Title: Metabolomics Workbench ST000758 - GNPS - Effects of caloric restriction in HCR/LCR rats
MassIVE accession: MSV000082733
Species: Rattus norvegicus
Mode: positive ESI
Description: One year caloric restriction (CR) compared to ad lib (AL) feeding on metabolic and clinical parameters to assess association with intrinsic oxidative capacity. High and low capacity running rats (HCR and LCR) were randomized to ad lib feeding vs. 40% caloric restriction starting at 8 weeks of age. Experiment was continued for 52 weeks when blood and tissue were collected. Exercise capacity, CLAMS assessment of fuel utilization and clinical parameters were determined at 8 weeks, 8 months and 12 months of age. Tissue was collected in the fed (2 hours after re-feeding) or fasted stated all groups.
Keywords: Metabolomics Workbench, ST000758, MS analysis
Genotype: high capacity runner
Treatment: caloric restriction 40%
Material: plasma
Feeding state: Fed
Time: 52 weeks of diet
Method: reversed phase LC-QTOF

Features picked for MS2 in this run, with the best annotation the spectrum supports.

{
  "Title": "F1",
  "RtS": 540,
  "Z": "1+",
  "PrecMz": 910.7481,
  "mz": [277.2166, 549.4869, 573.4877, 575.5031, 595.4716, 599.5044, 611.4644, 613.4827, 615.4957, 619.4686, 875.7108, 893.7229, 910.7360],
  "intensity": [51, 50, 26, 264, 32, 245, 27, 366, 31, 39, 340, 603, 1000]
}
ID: Ion formula C55H101NNaO7+; adduct and structure open. Another ion of the same compound would help confirm this. (p = 0.97).
Assigned peaks: m/z 277.2166 C18H29O2+; m/z 595.4716 C37H64NaO4+; m/z 611.4644 C37H64NaO5+; m/z 615.4957 C37H68NaO5+; m/z 893.7229 C55H98NaO7+ (loss of NH3)

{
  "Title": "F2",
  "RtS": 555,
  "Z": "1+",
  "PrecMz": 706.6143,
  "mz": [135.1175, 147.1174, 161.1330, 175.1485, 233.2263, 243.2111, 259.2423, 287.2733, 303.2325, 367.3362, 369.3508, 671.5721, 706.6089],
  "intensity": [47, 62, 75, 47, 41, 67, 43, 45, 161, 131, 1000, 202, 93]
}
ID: Ion formula C47H80NO3+; adduct and structure open. Class: Steroids and steroid derivatives. (p = 1.00).
Assigned peaks: m/z 135.1175 C10H15+; m/z 147.1174 C11H15+; m/z 161.1330 C12H17+; m/z 175.1485 C13H19+; m/z 233.2263 C17H29+; m/z 243.2111 C18H27+; m/z 259.2423 C19H31+; m/z 287.2733 C21H35+; m/z 303.2325 C20H31O2+; m/z 367.3362 C27H43+; m/z 369.3508 C27H45+; m/z 706.6089 C47H80NO3+ (precursor)

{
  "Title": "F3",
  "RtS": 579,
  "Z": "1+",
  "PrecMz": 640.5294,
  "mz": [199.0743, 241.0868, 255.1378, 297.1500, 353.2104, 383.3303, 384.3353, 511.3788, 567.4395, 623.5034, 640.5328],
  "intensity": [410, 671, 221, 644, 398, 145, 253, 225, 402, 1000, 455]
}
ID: Ion C41H70NO4+, likely [M+NH4]+ of C41H66O4; structure open. (p = 0.96).
Assigned peaks: m/z 241.0868 C15H13O3+; m/z 255.1378 C17H19O2+; m/z 297.1500 C19H21O3+; m/z 383.3303 C27H43O+; m/z 511.3788 C33H51O4+ (loss of C8H19N); m/z 567.4395 C37H59O4+ (loss of C4H11N); m/z 623.5034 C41H67O4+ (loss of NH3); m/z 640.5328 C41H70NO4+ (precursor)

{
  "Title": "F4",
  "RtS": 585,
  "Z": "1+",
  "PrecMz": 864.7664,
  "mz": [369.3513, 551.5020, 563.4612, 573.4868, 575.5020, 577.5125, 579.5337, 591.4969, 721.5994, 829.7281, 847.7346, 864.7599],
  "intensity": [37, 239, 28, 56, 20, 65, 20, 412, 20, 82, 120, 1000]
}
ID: [M+NH4]+ of C53H98O7. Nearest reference: TG 50:2;O; the fit is partial. Belongs to triacylglycerol.
Assigned peaks: m/z 551.5020 C35H67O4+; m/z 579.5337 C37H71O4+; m/z 591.4969 C37H67O5+; m/z 829.7281 C53H97O6+ (loss of H2O + NH3); m/z 864.7599 C53H102NO7+ (precursor)

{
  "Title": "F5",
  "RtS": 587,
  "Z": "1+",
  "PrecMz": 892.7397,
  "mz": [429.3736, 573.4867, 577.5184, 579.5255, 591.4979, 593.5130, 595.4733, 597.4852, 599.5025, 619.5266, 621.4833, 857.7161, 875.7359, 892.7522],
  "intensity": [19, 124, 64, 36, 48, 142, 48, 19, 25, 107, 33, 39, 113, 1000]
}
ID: Ion formula C57H98NO6+; adduct and structure open. Class: Glycerolipids. (p = 0.97).
Assigned peaks: m/z 429.3736 C29H49O2+; m/z 573.4867 C37H65O4+; m/z 577.5184 C37H69O4+; m/z 591.4979 C37H67O5+; m/z 593.5130 C37H69O5+; m/z 595.4733 C39H63O4+; m/z 599.5025 C39H67O4+; m/z 875.7359 C57H97NO5+•

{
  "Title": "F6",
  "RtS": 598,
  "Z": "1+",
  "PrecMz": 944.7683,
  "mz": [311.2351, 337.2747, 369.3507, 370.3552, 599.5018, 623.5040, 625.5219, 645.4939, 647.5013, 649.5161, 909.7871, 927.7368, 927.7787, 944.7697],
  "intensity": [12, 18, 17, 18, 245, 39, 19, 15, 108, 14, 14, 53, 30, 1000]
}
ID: Ion formula C61H102NO6+; adduct and structure open. Class: Glycerolipids. (p = 1.00).
Assigned peaks: m/z 337.2747 C21H37O3+; m/z 369.3507 C27H45+; m/z 599.5018 C39H67O4+; m/z 623.5040 C41H67O4+; m/z 625.5219 C41H69O4+; m/z 647.5013 C43H67O4+; m/z 944.7697 C61H102NO6+ (precursor)

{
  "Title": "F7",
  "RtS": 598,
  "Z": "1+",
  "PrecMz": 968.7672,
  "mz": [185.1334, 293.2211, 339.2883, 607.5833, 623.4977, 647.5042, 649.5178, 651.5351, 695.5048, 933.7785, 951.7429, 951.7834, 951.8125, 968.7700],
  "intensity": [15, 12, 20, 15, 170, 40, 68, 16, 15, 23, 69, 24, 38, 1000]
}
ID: Level 3: TG 60:12 | C63H98O6 | [M+NH4]+.
Assigned peaks: m/z 185.1334 C14H17+; m/z 339.2883 C21H39O3+; m/z 607.5833 C43H75O+; m/z 647.5042 C43H67O4+; m/z 649.5178 C43H69O4+; m/z 651.5351 C43H71O4+; m/z 695.5048 C47H67O4+; m/z 951.7429 C63H99O6+ (loss of NH3); m/z 968.7700 C63H102NO6+ (precursor)

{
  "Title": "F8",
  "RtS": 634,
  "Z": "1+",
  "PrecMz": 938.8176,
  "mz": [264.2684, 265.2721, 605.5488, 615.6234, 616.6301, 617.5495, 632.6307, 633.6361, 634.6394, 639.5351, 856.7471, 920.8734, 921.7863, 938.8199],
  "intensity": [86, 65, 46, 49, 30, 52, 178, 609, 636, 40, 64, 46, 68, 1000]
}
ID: Ion C60H108NO6+, likely [M+NH4]+ of C60H104O6; structure open. Class: Glycerolipids. (p = 0.94).
Assigned peaks: m/z 264.2684 C18H34N+; m/z 605.5488 C39H73O4+; m/z 617.5495 C40H73O4+; m/z 632.6307 C46H80+•; m/z 633.6361 C46H81+; m/z 634.6394 C46H82+•; m/z 639.5351 C42H71O4+; m/z 938.8199 C60H108NO6+ (precursor)

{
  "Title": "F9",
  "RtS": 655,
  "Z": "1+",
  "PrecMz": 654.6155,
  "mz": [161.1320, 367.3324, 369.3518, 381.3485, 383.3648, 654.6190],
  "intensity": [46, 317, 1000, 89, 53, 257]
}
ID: Lipid: CE 17:1 (C44H76O2, [M+NH4]+).
Assigned peaks: m/z 161.1320 C12H17+; m/z 369.3518 C27H45+; m/z 654.6190 C44H80NO2+ (precursor)

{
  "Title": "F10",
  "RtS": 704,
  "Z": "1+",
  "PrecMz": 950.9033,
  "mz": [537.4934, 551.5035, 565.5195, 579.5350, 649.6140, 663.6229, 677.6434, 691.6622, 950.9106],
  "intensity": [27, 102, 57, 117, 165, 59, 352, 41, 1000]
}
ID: Best ion formula, uncertain: C60H120NO6+.
Assigned peaks: m/z 551.5035 C35H67O4+; m/z 565.5195 C36H69O4+; m/z 579.5350 C37H71O4+; m/z 649.6140 C42H81O4+; m/z 677.6434 C44H85O4+; m/z 691.6622 C45H87O4+; m/z 950.9106 C60H120NO6+ (precursor)

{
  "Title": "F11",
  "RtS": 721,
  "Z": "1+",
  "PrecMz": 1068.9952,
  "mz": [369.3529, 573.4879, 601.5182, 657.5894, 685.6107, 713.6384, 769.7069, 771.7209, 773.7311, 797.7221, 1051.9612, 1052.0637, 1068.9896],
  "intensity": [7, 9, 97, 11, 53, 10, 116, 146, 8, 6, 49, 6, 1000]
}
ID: Ion C69H130NO6+, likely [M+NH4]+ of C69H126O6; structure open. Class: Glycerolipids. (p = 0.95).
Assigned peaks: m/z 369.3529 C27H45+; m/z 601.5182 C39H69O4+; m/z 685.6107 C45H81O4+; m/z 769.7069 C51H93O4+; m/z 771.7209 C51H95O4+; m/z 1051.9612 C69H127O6+ (loss of NH3); m/z 1068.9896 C69H130NO6+ (precursor)
